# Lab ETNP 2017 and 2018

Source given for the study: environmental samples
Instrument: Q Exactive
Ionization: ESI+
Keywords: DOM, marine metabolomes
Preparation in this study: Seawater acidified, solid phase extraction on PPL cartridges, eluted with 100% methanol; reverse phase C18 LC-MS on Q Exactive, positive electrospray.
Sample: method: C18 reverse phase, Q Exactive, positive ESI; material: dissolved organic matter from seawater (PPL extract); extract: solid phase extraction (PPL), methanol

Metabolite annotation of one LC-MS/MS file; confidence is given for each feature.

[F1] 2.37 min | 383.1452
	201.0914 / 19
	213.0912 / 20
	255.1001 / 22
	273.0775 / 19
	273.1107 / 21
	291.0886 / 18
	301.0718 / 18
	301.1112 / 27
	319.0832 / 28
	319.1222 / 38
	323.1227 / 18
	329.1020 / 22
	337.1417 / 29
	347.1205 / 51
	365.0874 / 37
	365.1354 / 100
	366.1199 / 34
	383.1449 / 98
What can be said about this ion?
The ion is C17H23N2O8+. This ion alone may not settle the call. Estimated probability 0.92.
Peak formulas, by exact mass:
- 201.0914 C13H13O2+
- 213.0912 C14H13O2+
- 301.0718 C16H13O6+
- 365.1354 C17H21N2O7+
- 366.1199 C17H20NO8+
- 383.1449 C17H23N2O8+ (precursor)

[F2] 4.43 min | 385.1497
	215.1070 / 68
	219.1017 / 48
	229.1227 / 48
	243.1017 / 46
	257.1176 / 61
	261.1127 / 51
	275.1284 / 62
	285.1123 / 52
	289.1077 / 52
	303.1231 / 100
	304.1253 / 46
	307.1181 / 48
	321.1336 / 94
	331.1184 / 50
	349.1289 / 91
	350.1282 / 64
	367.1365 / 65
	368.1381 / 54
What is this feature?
Best ion formula, uncertain: C18H25O9+. Estimated probability 0.84.
Peak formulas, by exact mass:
- 215.1070 C14H15O2+
- 219.1017 C13H15O3+
- 229.1227 C15H17O2+
- 243.1017 C15H15O3+
- 257.1176 C16H17O3+
- 261.1127 C15H17O4+
- 275.1284 C16H19O4+
- 285.1123 C17H17O4+
- 289.1077 C16H17O5+
- 303.1231 C17H19O5+
- 307.1181 C16H19O6+
- 321.1336 C17H21O6+
- 331.1184 C18H19O6+
- 349.1289 C18H21O7+

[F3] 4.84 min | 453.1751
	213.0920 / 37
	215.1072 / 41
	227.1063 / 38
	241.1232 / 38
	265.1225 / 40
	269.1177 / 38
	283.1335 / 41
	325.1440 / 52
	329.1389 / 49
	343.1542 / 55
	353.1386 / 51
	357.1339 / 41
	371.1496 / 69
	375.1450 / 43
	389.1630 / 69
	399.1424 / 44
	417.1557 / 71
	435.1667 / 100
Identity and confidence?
C22H29O10+; most likely C22H28O10 as [M+H]+. No structure assigned. Estimated probability 0.92.
Peak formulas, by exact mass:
- 213.0920 C14H13O2+
- 215.1072 C14H15O2+
- 227.1063 C15H15O2+
- 241.1232 C16H17O2+
- 269.1177 C17H17O3+
- 283.1335 C18H19O3+
- 325.1440 C20H21O4+
- 329.1389 C19H21O5+
- 343.1542 C20H23O5+
- 353.1386 C21H21O5+
- 357.1339 C20H21O6+
- 371.1496 C21H23O6+
- 375.1450 C20H23O7+
- 417.1557 C22H25O8+
- 435.1667 C22H27O9+

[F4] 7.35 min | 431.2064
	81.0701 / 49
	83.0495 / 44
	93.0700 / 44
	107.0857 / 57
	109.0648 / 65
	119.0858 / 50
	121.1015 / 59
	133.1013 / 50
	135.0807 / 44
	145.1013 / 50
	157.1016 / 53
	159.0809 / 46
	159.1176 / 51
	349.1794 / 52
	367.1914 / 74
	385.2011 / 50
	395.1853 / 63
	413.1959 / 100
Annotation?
C24H31O7+; most likely C24H30O7 as [M+H]+. No structure assigned. Estimated probability 0.83.
Possible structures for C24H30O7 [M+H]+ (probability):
- Terretonin C, C=C1CC2(O)C3(C)CCC(=O)C(C)(C)C3=C(O)C(=O)C2(C)C2C(=O)OC(C)C(=O)C12C: 0.19
- CC1OC2OC(=O)C3(C)CC4=C(CO)C5=C(CCC4(C)C(C1=O)C23)C(C)(C)OC(=O)C5: 0.07
- C=C1CC2C3(C)C(=C(O)C(=O)C2(C)C2C(=O)OC(C)C(=O)C12C)C(C)(C)C(=O)CC3O (in silico): 0.03
- CC1OC2OC(=O)C3(C)CC4C(C)C5=C(CC(=O)C4(C)C(C1=O)C23)C(C)(C)OC(=O)C5 (in silico): 0.03
- other: 0.68
Peak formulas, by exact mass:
- 81.0701 C6H9+
- 83.0495 C5H7O+
- 93.0700 C7H9+
- 107.0857 C8H11+
- 109.0648 C7H9O+
- 119.0858 C9H11+
- 121.1015 C9H13+
- 133.1013 C10H13+
- 135.0807 C9H11O+
- 145.1013 C11H13+
- 157.1016 C12H13+
- 159.0809 C11H11O+
- 159.1176 C12H15+
- 349.1794 C23H25O3+
- 367.1914 C23H27O4+
- 385.2011 C23H29O5+
- 395.1853 C24H27O5+
- 413.1959 C24H29O6+

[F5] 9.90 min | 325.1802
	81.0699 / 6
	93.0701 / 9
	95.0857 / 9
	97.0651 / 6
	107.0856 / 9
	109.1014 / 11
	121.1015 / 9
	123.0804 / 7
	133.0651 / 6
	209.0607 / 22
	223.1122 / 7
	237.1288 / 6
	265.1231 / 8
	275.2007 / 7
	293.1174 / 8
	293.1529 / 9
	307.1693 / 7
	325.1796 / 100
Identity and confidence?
The ion is C21H25O3+. Estimated probability 0.95.
Peak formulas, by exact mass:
- 81.0699 C6H9+
- 93.0701 C7H9+
- 95.0857 C7H11+
- 97.0651 C6H9O+
- 107.0856 C8H11+
- 109.1014 C8H13+
- 121.1015 C9H13+
- 123.0804 C8H11O+
- 133.0651 C9H9O+
- 209.0607 C14H9O2+
- 223.1122 C16H15O+
- 265.1231 C18H17O2+
- 293.1529 C20H21O2+
- 307.1693 C21H23O2+
- 325.1796 C21H25O3+ (precursor)

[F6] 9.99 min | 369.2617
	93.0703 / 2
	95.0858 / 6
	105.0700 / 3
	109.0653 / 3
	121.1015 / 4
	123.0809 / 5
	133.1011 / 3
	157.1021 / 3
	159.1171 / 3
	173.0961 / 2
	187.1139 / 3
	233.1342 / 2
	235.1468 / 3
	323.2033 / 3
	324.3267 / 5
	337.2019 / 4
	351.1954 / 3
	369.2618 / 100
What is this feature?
C19H38NaO5+; most likely C19H38O5 as [M+Na]+. No structure assigned. This ion alone may not settle the call. Estimated probability 0.90.
Peak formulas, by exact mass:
- 93.0703 C7H9+
- 95.0858 C7H11+
- 105.0700 C8H9+
- 109.0653 C7H9O+
- 121.1015 C9H13+
- 123.0809 C8H11O+
- 133.1011 C10H13+
- 157.1021 C12H13+
- 159.1171 C12H15+
- 369.2618 C19H38NaO5+ (precursor)

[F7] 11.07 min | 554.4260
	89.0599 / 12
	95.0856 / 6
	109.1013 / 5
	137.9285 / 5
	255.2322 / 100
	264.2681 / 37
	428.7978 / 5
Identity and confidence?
The ion is C28H60NO9+. Estimated probability 0.92.
Peak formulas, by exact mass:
- 89.0599 C4H9O2+
- 95.0856 C7H11+
- 109.1013 C8H13+
- 255.2322 C16H31O2+
- 264.2681 C18H34N+
